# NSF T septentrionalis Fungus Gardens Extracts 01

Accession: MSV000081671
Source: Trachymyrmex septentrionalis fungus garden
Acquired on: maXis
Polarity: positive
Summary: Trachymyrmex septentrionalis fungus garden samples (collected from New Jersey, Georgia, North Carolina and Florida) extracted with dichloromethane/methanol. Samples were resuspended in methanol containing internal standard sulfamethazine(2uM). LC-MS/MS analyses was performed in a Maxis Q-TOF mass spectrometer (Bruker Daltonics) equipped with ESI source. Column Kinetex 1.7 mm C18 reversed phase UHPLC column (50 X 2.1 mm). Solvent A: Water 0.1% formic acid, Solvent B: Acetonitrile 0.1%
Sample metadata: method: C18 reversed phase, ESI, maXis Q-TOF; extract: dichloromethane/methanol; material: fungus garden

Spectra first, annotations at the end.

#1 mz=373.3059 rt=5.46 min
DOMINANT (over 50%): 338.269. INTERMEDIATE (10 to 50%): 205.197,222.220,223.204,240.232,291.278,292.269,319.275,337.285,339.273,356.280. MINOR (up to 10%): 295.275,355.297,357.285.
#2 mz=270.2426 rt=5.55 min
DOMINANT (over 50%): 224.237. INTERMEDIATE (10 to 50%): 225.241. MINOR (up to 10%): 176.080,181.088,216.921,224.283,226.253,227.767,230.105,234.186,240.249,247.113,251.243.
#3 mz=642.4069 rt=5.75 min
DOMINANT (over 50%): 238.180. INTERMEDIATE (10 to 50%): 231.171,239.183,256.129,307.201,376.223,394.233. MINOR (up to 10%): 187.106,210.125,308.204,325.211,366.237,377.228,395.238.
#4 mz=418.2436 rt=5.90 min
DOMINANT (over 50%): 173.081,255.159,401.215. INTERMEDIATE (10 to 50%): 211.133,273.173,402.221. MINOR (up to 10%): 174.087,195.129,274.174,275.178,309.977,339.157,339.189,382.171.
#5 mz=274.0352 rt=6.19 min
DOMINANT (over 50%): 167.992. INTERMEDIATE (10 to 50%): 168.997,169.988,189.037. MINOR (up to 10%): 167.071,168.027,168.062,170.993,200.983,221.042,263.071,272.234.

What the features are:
1 (373.3059): The ion is C20H41N2O4+. (p = 1.00).
Peak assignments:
223.204 C15H27O+
240.232 C15H30NO+
291.278 C19H35N2+
295.275 C18H35N2O+
319.275 C20H35N2O+
337.285 C20H37N2O2+
338.269 C20H36NO3+
355.297 C20H39N2O3+
356.280 C20H38NO4+
2 (270.2426): The ion is C16H32NO2+. Class: Carboxylic acids and derivatives.
Peak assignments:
224.237 C15H30N+
226.253 C15H32N+
3 (642.4069): Likely formula C31H55N5O9 ([M+H]+, ion C31H56N5O9+).
Peak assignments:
231.171 C11H23N2O3+
238.180 C14H24NO2+
256.129 C11H18N3O4+
307.201 C17H27N2O3+
325.211 C17H29N2O4+
366.237 C19H32N3O4+
376.223 C20H30N3O4+
394.233 C20H32N3O5+
Ranked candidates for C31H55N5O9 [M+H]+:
Stephensiolide D, CCCCCCCCCC(=O)NC1C(=O)NC(CO)C(=O)NC(CO)C(=O)NC(C(C)C)C(=O)NC(C(C)CC)C(=O)OC1C (17%)
other (83%)
4 (418.2436): The ion is C20H36NO8+.
Peak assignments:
173.081 C8H13O4+
211.133 C12H19O3+
255.159 C14H23O4+
273.173 C17H23NO2+•
401.215 C20H33O8+
5 (274.0352): Level 4: C8H10F3NO4S | [M+H]+.
Peak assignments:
168.027 C5H5F3NO2+
169.988 C4H3F3NOS+
200.983 C5H4F3O3S+
